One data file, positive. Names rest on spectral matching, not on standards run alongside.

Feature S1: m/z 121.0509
67.029	999	C3H3N2+
40.017	396	C2H2N+
94.039	251	C4H4N3+
52.018	246	C3H2N+
44.013	111
121.051	44	C5H5N4+ (precursor)
Annotation: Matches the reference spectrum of Purine. Formula C5H4N4, ion [M+H]+, structure c1ncc2nc[nH]c2n1. RT 718 s.

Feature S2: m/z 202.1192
202.118	999	C8H16N3O3+ (precursor)
70.065	406	C4H8N+
71.060	180	C3H7N2+
46.065	125
158.129	122	C7H16N3O+
88.076	109
71.049	92
140.118	41	C7H14N3+
174.123	28	C7H16N3O2+
Annotation: C8H15N3O3, [M+H]+: 2-Oxo-5-(3,3-dimethylguanidine-1-yl)pentanoic acid or an isomer (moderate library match). CN(C)C(=N)NCCCC(=O)C(=O)O. RT 721 s.

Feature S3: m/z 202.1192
71.060	999	C3H7N2+
70.065	777	C4H8N+
46.065	553	C2H8N+
71.049	337	C4H7O+
43.053	102	C3H7+
115.039	72	C5H7O3+
88.086	66	C3H10N3+
202.118	56	C8H16N3O3+ (precursor)
Annotation: Likely formula C8H15N3O3 ([M+H]+, ion C8H16N3O3+). RT 721 s.
Chance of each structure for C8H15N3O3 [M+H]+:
2-Oxo-5-(3,3-dimethylguanidine-1-yl)pentanoic acid, CN(C)C(N)=NCCCC(=O)C(=O)O, p=0.34
5-(3,3'-dimethylguanidino)-2-oxopentanoate, CN=C(NC)NCCCC(=O)C(=O)O, p=0.26
CN(C)NC=NCCCC(=O)C(=O)O, p=0.05
something else, p=0.35

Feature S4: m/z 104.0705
86.060	999	C4H8NO+
57.033	691	C3H5O+
104.070	343	C4H10NO2+ (precursor)
58.065	103
44.050	90
45.035	43
Annotation: Level 2: 3-aminoisobutanoic acid | C4H9NO2 | [M+H]+ | CC(CN)C(=O)O. RT 727 s.

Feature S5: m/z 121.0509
67.029	999	C3H3N2+
40.018	366	C2H2N+
94.040	267	C4H4N3+
52.018	222	C3H2N+
44.013	63
77.013	43
Annotation: [M+H]+ of Purine (C5H4N4); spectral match. n1cnc2[nH]cnc2c1. RT 720 s.

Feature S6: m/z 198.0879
83.060	999	C4H7N2+
110.071	864	C5H8N3+ histidine immonium
93.044	553	C5H5N2+
56.049	399	C3H6N+
81.044	317	C4H5N2+
82.052	220
43.017	169	C2H3O+
95.060	166	C5H7N2+
68.049	146	C4H6N+
66.034	55
41.038	49
54.033	44
69.044	41
Annotation: N-Acetylhistidine, C8H11N3O3, [M+H]+, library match (level 2). SMILES N(C(C)=O)C(Cc1c[nH]cn1)C(=O)O. RT 717 s.

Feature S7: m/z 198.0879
83.060	999	C4H7N2+
110.071	847	C5H8N3+ histidine immonium
93.044	592	C5H5N2+
56.049	334	C3H6N+
81.044	271	C4H5N2+
82.052	199
95.060	169	C5H7N2+
43.017	132	C2H3O+
68.049	116	C4H6N+
66.034	63
Annotation: [M+H]+, C8H11N3O3, CC(=O)NC(Cc1c[nH]cn1)C(=O)O, N-Acetylhistidine [level 2]. RT 715 s.

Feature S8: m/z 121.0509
121.051	999	C5H5N4+ (precursor)
94.040	434	C4H4N3+
67.029	128	C3H3N2+
61.039	57
52.018	34	C3H2N+
Annotation: C5H4N4, seen as [M+H]+. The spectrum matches Purine, c1ncc2nc[nH]c2n1 (MSI level 2). RT 720 s.

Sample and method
Organism: Mus musculus
Instrument: Agilent 6545 series quadrupole
Preparation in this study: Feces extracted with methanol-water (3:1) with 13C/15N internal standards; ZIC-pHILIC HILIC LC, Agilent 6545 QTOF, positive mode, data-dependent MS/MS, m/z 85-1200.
Material: feces
Mouse group: C
Strain: C57BL/6
Time: day 9
Data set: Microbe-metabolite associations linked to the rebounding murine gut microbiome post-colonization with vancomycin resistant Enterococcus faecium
